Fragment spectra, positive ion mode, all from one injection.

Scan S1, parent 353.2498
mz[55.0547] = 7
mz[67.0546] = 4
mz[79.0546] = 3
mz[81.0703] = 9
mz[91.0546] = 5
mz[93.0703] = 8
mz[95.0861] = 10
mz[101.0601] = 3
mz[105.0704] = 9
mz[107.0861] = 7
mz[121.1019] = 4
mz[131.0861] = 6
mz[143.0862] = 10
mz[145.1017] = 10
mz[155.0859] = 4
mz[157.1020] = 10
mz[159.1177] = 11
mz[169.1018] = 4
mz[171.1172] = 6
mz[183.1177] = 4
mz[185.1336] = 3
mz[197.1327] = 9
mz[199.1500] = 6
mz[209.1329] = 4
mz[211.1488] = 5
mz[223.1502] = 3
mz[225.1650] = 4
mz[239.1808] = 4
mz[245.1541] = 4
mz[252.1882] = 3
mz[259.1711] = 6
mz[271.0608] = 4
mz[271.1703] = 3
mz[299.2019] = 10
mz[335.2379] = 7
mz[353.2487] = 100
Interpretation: Ion formula probably C24H33O2+. Likely class: Steroids and steroid derivatives. (p = 0.81). RT 5.5 min.
Assigned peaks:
- 353.2487 = C24H33O2+ (precursor)
- 335.2379 = C24H31O+ (loss of H2O)
- 299.2019 = C20H27O2+ (loss of C4H6)
- 271.1703 = C18H23O2+ (loss of C6H10)
- 259.1711 = C17H23O2+ (loss of C7H10)
- 252.1882 = C19H24+•
- 245.1541 = C16H21O2+
- 239.1808 = C18H23+
- 225.1650 = C17H21+
- 223.1502 = C17H19+
- 211.1488 = C16H19+
- 209.1329 = C16H17+
- 199.1500 = C15H19+
- 197.1327 = C15H17+
- 185.1336 = C14H17+
- 183.1177 = C14H15+
- 171.1172 = C13H15+
- 169.1018 = C13H13+
- 159.1177 = C12H15+
- 157.1020 = C12H13+
- 155.0859 = C12H11+
- 145.1017 = C11H13+
- 143.0862 = C11H11+
- 131.0861 = C10H11+
- 121.1019 = C9H13+
- 107.0861 = C8H11+
- 105.0704 = C8H9+
- 101.0601 = C5H9O2+
- 95.0861 = C7H11+
- 93.0703 = C7H9+
- 91.0546 = C7H7+
- 81.0703 = C6H9+
- 79.0546 = C6H7+
- 67.0546 = C5H7+
- 55.0547 = C4H7+

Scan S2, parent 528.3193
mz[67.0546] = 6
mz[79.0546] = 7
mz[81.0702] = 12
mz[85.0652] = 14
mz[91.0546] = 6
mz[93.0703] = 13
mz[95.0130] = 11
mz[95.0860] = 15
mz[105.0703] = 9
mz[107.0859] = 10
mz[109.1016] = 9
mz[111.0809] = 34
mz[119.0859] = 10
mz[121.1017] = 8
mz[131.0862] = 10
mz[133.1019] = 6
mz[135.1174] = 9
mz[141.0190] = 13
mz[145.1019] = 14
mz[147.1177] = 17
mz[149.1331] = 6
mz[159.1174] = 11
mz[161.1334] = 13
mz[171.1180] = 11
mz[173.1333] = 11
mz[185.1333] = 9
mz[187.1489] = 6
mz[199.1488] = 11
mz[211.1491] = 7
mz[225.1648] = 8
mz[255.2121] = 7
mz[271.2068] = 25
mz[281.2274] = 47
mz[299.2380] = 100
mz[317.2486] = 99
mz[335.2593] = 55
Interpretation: C27H46NO9+; most likely C27H42O9 as [M+NH4]+. No structure assigned. Likely class: Steroids and steroid derivatives. (p = 0.98). RT 5.5 min.
Structure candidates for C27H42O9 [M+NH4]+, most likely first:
- 17alpha-hydroxypregnanolone glucuronide, CC(=O)C1(O)CCC2C3CCC4CC(OC5OC(C(=O)O)C(O)C(O)C5O)CCC4(C)C3CCC21C: 10%
- not listed: 90%
Assigned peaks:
- 335.2593 = C21H35O3+
- 317.2486 = C21H33O2+
- 299.2380 = C21H31O+
- 281.2274 = C21H29+
- 271.2068 = C19H27O+
- 255.2121 = C19H27+
- 225.1648 = C17H21+
- 211.1491 = C16H19+
- 199.1488 = C15H19+
- 187.1489 = C14H19+
- 185.1333 = C14H17+
- 173.1333 = C13H17+
- 171.1180 = C13H15+
- 161.1334 = C12H17+
- 159.1174 = C12H15+
- 149.1331 = C11H17+
- 147.1177 = C11H15+
- 145.1019 = C11H13+
- 141.0190 = C6H5O4+
- 135.1174 = C10H15+
- 133.1019 = C10H13+
- 131.0862 = C10H11+
- 121.1017 = C9H13+
- 119.0859 = C9H11+
- 111.0809 = C7H11O+
- 109.1016 = C8H13+
- 107.0859 = C8H11+
- 105.0703 = C8H9+
- 95.0860 = C7H11+
- 95.0130 = C5H3O2+
- 93.0703 = C7H9+
- 91.0546 = C7H7+
- 85.0652 = C5H9O+
- 81.0702 = C6H9+
- 79.0546 = C6H7+
- 67.0546 = C5H7+

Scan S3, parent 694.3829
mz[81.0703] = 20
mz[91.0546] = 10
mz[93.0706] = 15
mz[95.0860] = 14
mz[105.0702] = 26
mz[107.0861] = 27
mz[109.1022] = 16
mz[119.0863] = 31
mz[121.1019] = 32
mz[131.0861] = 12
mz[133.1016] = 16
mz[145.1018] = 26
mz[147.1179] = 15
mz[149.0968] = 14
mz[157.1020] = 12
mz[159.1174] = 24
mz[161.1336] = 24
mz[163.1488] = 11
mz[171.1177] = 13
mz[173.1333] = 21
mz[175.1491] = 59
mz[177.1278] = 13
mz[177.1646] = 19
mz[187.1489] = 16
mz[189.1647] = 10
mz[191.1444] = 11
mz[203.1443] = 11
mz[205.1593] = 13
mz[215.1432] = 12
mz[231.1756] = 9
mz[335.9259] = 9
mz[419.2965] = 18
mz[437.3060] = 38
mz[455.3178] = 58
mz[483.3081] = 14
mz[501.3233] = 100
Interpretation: C36H56NO12+; most likely C36H52O12 as [M+NH4]+. No structure assigned. (p = 0.99). RT 5.5 min.
Assigned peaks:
- 501.3233 = C30H45O6+
- 455.3178 = C29H43O4+
- 437.3060 = C29H41O3+
- 419.2965 = C29H39O2+
- 231.1756 = C16H23O+
- 215.1432 = C15H19O+
- 205.1593 = C14H21O+
- 203.1443 = C14H19O+
- 191.1444 = C13H19O+
- 189.1647 = C14H21+
- 187.1489 = C14H19+
- 177.1646 = C13H21+
- 177.1278 = C12H17O+
- 175.1491 = C13H19+
- 173.1333 = C13H17+
- 171.1177 = C13H15+
- 163.1488 = C12H19+
- 161.1336 = C12H17+
- 159.1174 = C12H15+
- 157.1020 = C12H13+
- 149.0968 = C10H13O+
- 147.1179 = C11H15+
- 145.1018 = C11H13+
- 133.1016 = C10H13+
- 131.0861 = C10H11+
- 121.1019 = C9H13+
- 119.0863 = C9H11+
- 109.1022 = C8H13+
- 107.0861 = C8H11+
- 105.0702 = C8H9+
- 95.0860 = C7H11+
- 93.0706 = C7H9+
- 91.0546 = C7H7+
- 81.0703 = C6H9+

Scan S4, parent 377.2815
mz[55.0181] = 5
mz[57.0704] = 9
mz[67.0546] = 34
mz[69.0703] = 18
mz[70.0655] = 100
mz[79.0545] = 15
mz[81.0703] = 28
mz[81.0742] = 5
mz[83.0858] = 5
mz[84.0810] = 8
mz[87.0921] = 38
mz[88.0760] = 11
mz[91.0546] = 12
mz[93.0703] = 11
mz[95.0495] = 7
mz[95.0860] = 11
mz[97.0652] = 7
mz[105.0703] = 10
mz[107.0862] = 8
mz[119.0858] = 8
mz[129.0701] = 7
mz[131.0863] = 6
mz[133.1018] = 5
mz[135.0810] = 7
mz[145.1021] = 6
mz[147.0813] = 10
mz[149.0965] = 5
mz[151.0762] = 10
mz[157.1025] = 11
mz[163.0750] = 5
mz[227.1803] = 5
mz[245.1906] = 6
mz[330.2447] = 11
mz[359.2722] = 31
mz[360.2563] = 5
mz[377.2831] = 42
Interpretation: The ion is C22H37N2O3+. (p = 0.98). RT 5.5 min.
Assigned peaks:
- 377.2831 = C22H37N2O3+ (precursor)
- 360.2563 = C22H34NO3+ (loss of NH3)
- 359.2722 = C22H35N2O2+ (loss of H2O)
- 330.2447 = C21H32NO2+ (loss of CH5NO)
- 245.1906 = C17H25O+
- 227.1803 = C17H23+
- 163.0750 = C10H11O2+
- 157.1025 = C12H13+
- 151.0762 = C9H11O2+
- 149.0965 = C10H13O+
- 147.0813 = C10H11O+
- 145.1021 = C11H13+
- 135.0810 = C9H11O+
- 133.1018 = C10H13+
- 131.0863 = C10H11+
- 129.0701 = C10H9+
- 119.0858 = C9H11+
- 107.0862 = C8H11+
- 105.0703 = C8H9+
- 97.0652 = C6H9O+
- 95.0860 = C7H11+
- 95.0495 = C6H7O+
- 93.0703 = C7H9+
- 91.0546 = C7H7+
- 88.0760 = C4H10NO+
- 87.0921 = C4H11N2+
- 84.0810 = C5H10N+
- 83.0858 = C6H11+
- 81.0703 = C6H9+
- 79.0545 = C6H7+
- 70.0655 = C4H8N+
- 69.0703 = C5H9+
- 67.0546 = C5H7+
- 57.0704 = C4H9+
- 55.0181 = C3H3O+

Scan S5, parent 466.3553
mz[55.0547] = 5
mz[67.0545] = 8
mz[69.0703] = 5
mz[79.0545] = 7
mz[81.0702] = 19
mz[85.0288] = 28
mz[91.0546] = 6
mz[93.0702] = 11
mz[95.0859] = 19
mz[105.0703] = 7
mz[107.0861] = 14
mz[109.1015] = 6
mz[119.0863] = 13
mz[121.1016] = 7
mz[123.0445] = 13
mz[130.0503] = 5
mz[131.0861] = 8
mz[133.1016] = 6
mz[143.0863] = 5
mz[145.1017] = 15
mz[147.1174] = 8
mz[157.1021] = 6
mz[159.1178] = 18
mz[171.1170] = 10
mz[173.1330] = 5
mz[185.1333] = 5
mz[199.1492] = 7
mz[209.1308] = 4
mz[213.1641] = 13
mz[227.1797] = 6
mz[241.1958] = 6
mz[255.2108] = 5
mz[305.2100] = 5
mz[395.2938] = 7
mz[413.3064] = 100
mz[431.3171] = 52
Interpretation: Level 3: related to the [M+NH4]+ ion of 12-Ketolithocholic acid, CC(CCC(=O)O)C1CCC2C3CCC4CC(O)CCC4(C)C3CC(=O)C12C, with +C3H6O (+58.0419 Da). That gives C27H44O5 ([M+NH4]+). The scaffold is a hypothesis. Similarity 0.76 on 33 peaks. RT 5.7 min.
Assigned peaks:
- 431.3171 = C27H43O4+ (loss of H2O + NH3)
- 413.3064 = C27H41O3+ (loss of 2 H2O + NH3)
- 395.2938 = C27H39O2+ (loss of H9NO3)
- 227.1797 = C17H23+
- 213.1641 = C16H21+
- 199.1492 = C15H19+
- 185.1333 = C14H17+
- 173.1330 = C13H17+
- 171.1170 = C13H15+
- 159.1178 = C12H15+
- 157.1021 = C12H13+
- 147.1174 = C11H15+
- 145.1017 = C11H13+
- 143.0863 = C11H11+
- 133.1016 = C10H13+
- 131.0861 = C10H11+
- 121.1016 = C9H13+
- 119.0863 = C9H11+
- 109.1015 = C8H13+
- 107.0861 = C8H11+
- 105.0703 = C8H9+
- 95.0859 = C7H11+
- 93.0702 = C7H9+
- 91.0546 = C7H7+
- 81.0702 = C6H9+
- 79.0545 = C6H7+
- 69.0703 = C5H9+
- 67.0545 = C5H7+
- 55.0547 = C4H7+

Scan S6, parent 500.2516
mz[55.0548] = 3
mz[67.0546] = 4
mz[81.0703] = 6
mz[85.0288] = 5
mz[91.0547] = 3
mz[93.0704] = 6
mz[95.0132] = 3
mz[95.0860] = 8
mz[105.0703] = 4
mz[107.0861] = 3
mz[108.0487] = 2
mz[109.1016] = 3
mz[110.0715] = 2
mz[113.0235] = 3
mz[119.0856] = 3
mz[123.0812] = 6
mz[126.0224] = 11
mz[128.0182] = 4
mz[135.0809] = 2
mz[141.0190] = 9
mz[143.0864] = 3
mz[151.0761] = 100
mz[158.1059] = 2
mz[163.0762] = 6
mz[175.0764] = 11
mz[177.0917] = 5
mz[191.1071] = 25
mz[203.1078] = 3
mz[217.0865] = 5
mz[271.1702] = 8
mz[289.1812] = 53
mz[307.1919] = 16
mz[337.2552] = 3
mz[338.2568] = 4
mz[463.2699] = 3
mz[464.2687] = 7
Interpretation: C24H38NO10+; most likely C24H34O10 as [M+NH4]+. No structure assigned. (p = 0.98). RT 5.5 min.
Assigned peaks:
- 307.1919 = C18H27O4+
- 289.1812 = C18H25O3+
- 271.1702 = C18H23O2+
- 217.0865 = C13H13O3+
- 191.1071 = C12H15O2+
- 177.0917 = C11H13O2+
- 175.0764 = C11H11O2+
- 163.0762 = C10H11O2+
- 151.0761 = C9H11O2+
- 141.0190 = C6H5O4+
- 123.0812 = C8H11O+
- 105.0703 = C8H9+
- 95.0860 = C7H11+
- 93.0704 = C7H9+
- 85.0288 = C4H5O2+
- 81.0703 = C6H9+
- 67.0546 = C5H7+

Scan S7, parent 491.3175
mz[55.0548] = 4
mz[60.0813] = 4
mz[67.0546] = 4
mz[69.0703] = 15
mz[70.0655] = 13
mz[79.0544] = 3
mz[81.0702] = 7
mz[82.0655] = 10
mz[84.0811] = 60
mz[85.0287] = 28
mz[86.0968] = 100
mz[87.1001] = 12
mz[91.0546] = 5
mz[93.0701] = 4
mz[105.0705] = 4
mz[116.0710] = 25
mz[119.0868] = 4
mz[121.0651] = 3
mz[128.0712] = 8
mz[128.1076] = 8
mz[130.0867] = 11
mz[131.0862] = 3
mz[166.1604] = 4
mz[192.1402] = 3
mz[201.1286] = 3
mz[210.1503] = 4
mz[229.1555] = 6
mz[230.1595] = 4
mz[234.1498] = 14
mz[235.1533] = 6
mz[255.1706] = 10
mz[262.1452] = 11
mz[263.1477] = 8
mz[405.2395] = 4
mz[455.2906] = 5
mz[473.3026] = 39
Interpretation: The ion is C27H43N2O6+. (p = 0.97). RT 5.7 min.
Assigned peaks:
- 473.3026 = C27H41N2O5+ (loss of H2O)
- 455.2906 = C27H39N2O4+ (loss of 2 H2O)
- 262.1452 = C15H20NO3+
- 255.1706 = C13H23N2O3+
- 234.1498 = C14H20NO2+
- 229.1555 = C11H21N2O3+
- 166.1604 = C11H20N+
- 130.0867 = C6H12NO2+
- 128.1076 = C7H14NO+
- 128.0712 = C6H10NO2+
- 119.0868 = C9H11+
- 116.0710 = C5H10NO2+
- 91.0546 = C7H7+
- 86.0968 = C5H12N+
- 85.0287 = C4H5O2+
- 84.0811 = C5H10N+
- 82.0655 = C5H8N+
- 81.0702 = C6H9+
- 70.0655 = C4H8N+
- 69.0703 = C5H9+
- 60.0813 = C3H10N+

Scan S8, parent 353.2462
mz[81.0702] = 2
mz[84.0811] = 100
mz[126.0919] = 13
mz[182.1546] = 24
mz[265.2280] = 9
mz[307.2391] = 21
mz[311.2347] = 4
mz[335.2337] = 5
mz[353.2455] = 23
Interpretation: Ion formula probably C19H33N2O4+. (p = 0.78). RT 5.7 min.
Assigned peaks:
- 353.2455 = C19H33N2O4+ (precursor)
- 335.2337 = C19H31N2O3+ (loss of H2O)
- 311.2347 = C17H31N2O3+ (loss of C2H2O)
- 307.2391 = C18H31N2O2+ (loss of CH2O2)
- 265.2280 = C16H29N2O+ (loss of C3H4O3)
- 182.1546 = C11H20NO+
- 126.0919 = C7H12NO+
- 84.0811 = C5H10N+

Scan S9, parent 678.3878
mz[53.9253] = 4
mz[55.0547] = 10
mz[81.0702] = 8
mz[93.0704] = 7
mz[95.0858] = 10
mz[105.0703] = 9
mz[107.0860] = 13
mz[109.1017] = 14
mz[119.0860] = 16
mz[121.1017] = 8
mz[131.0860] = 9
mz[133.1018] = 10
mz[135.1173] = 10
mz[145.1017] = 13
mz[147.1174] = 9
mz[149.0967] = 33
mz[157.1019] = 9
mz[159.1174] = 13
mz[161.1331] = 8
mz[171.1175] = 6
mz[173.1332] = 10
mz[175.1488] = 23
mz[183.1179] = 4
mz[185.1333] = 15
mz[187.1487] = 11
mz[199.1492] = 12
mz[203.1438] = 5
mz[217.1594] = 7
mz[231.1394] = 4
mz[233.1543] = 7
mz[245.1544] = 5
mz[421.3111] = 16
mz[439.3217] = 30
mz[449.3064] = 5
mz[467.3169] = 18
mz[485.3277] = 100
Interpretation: Level 3: related to the [M+NH4]+ ion of Ilexhainanoside D, CC1(C)CCC2(C(=O)OC3OC(CO)C(O)C(O)C3O)CCC3(C)C(=CCC4C5(C)CCC(O)C(C)(C(=O)O)C5CCC43C)C2C1O, with -H4 (-4.0313 Da). That gives C36H52O11 ([M+NH4]+). The formula is firmer than the structure. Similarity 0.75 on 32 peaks. RT 5.7 min.
Assigned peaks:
- 485.3277 = C30H45O5+
- 467.3169 = C30H43O4+
- 449.3064 = C30H41O3+
- 439.3217 = C29H43O3+
- 421.3111 = C29H41O2+
- 203.1438 = C14H19O+
- 199.1492 = C15H19+
- 187.1487 = C14H19+
- 185.1333 = C14H17+
- 183.1179 = C14H15+
- 175.1488 = C13H19+
- 173.1332 = C13H17+
- 171.1175 = C13H15+
- 161.1331 = C12H17+
- 159.1174 = C12H15+
- 157.1019 = C12H13+
- 147.1174 = C11H15+
- 145.1017 = C11H13+
- 135.1173 = C10H15+
- 133.1018 = C10H13+
- 131.0860 = C10H11+
- 121.1017 = C9H13+
- 119.0860 = C9H11+
- 109.1017 = C8H13+
- 107.0860 = C8H11+
- 105.0703 = C8H9+
- 95.0858 = C7H11+
- 93.0704 = C7H9+
- 81.0702 = C6H9+

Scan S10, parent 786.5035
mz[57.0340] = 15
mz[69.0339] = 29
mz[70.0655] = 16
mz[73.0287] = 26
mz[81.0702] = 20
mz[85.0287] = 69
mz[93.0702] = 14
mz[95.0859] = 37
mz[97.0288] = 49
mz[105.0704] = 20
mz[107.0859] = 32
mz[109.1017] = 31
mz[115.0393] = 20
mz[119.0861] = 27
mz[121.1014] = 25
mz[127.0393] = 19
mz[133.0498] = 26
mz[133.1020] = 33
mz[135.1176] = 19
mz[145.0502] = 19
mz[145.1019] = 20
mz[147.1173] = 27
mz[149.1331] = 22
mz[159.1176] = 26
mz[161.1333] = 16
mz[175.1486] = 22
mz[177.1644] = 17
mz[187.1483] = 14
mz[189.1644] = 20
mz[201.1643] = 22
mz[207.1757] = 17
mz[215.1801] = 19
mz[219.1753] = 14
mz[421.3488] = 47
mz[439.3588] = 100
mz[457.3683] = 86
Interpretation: C41H72NO13+; most likely C41H68O13 as [M+NH4]+. No structure assigned. Likely class: Prenol lipids. (p = 0.97). RT 5.6 min.
Assigned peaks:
- 457.3683 = C30H49O3+
- 439.3588 = C30H47O2+
- 421.3488 = C30H45O+
- 219.1753 = C15H23O+
- 215.1801 = C16H23+
- 207.1757 = C14H23O+
- 201.1643 = C15H21+
- 189.1644 = C14H21+
- 187.1483 = C14H19+
- 177.1644 = C13H21+
- 175.1486 = C13H19+
- 161.1333 = C12H17+
- 159.1176 = C12H15+
- 149.1331 = C11H17+
- 147.1173 = C11H15+
- 145.1019 = C11H13+
- 145.0502 = C6H9O4+
- 135.1176 = C10H15+
- 133.1020 = C10H13+
- 133.0498 = C5H9O4+
- 127.0393 = C6H7O3+
- 121.1014 = C9H13+
- 119.0861 = C9H11+
- 115.0393 = C5H7O3+
- 109.1017 = C8H13+
- 107.0859 = C8H11+
- 105.0704 = C8H9+
- 97.0288 = C5H5O2+
- 95.0859 = C7H11+
- 93.0702 = C7H9+
- 85.0287 = C4H5O2+
- 81.0702 = C6H9+
- 73.0287 = C3H5O2+
- 69.0339 = C4H5O+
- 57.0340 = C3H5O+

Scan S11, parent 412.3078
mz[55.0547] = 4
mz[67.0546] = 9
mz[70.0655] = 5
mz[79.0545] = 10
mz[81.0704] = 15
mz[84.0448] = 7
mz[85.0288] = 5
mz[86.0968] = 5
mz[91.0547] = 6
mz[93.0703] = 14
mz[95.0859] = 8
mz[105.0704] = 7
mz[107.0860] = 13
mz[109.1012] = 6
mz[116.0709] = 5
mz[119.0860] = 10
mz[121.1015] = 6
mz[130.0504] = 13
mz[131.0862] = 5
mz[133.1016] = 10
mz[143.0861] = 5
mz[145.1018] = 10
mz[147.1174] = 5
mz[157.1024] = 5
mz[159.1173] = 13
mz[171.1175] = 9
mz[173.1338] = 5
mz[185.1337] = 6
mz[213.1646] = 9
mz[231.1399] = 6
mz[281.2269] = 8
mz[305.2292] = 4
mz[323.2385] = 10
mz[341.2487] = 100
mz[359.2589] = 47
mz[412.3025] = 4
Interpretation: The ion is C23H42NO5+. Likely class: Steroids and steroid derivatives. (p = 1.00). RT 5.7 min.
Assigned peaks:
- 412.3025 = C23H42NO5+ (precursor)
- 359.2589 = C23H35O3+ (loss of 2 H2O + NH3)
- 341.2487 = C23H33O2+ (loss of H9NO3)
- 323.2385 = C23H31O+ (loss of H11NO4)
- 281.2269 = C21H29+
- 213.1646 = C16H21+
- 185.1337 = C14H17+
- 173.1338 = C13H17+
- 171.1175 = C13H15+
- 159.1173 = C12H15+
- 157.1024 = C12H13+
- 147.1174 = C11H15+
- 145.1018 = C11H13+
- 143.0861 = C11H11+
- 133.1016 = C10H13+
- 131.0862 = C10H11+
- 121.1015 = C9H13+
- 119.0860 = C9H11+
- 109.1012 = C8H13+
- 107.0860 = C8H11+
- 105.0704 = C8H9+
- 95.0859 = C7H11+
- 93.0703 = C7H9+
- 91.0547 = C7H7+
- 85.0288 = C4H5O2+
- 81.0704 = C6H9+
- 79.0545 = C6H7+
- 67.0546 = C5H7+
- 55.0547 = C4H7+

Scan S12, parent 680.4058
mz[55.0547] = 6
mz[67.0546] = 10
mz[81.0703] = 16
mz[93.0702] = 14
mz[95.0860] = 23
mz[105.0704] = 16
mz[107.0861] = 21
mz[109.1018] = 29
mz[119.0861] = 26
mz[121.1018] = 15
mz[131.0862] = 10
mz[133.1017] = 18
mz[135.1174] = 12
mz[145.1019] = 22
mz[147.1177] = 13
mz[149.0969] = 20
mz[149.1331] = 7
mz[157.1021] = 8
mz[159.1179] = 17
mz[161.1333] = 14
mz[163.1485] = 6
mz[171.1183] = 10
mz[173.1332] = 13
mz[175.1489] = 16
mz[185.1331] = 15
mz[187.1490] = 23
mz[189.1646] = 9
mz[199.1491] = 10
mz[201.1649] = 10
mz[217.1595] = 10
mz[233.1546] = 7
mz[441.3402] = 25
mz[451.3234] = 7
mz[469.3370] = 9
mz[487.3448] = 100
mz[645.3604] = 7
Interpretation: C36H58NO11+; most likely C36H54O11 as [M+NH4]+. No structure assigned. (p = 0.98). RT 5.4 min.
Assigned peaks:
- 487.3448 = C30H47O5+
- 469.3370 = C23H49O9+
- 451.3234 = C30H43O3+
- 441.3402 = C29H45O3+
- 233.1546 = C15H21O2+
- 217.1595 = C15H21O+
- 201.1649 = C15H21+
- 199.1491 = C15H19+
- 189.1646 = C14H21+
- 187.1490 = C14H19+
- 185.1331 = C14H17+
- 175.1489 = C13H19+
- 173.1332 = C13H17+
- 171.1183 = C13H15+
- 163.1485 = C12H19+
- 161.1333 = C12H17+
- 159.1179 = C12H15+
- 157.1021 = C12H13+
- 149.1331 = C11H17+
- 149.0969 = C10H13O+
- 147.1177 = C11H15+
- 145.1019 = C11H13+
- 135.1174 = C10H15+
- 133.1017 = C10H13+
- 131.0862 = C10H11+
- 121.1018 = C9H13+
- 119.0861 = C9H11+
- 109.1018 = C8H13+
- 107.0861 = C8H11+
- 105.0704 = C8H9+
- 95.0860 = C7H11+
- 93.0702 = C7H9+
- 81.0703 = C6H9+
- 67.0546 = C5H7+
- 55.0547 = C4H7+

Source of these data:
Organism: Mus musculus
Mass spectrometer: Q Exactive
Sample metadata: material: feces; method: Q Exactive; strain: C57BL/6J
Dataset: Hyperglycemic Gut Antibiotic Resilience
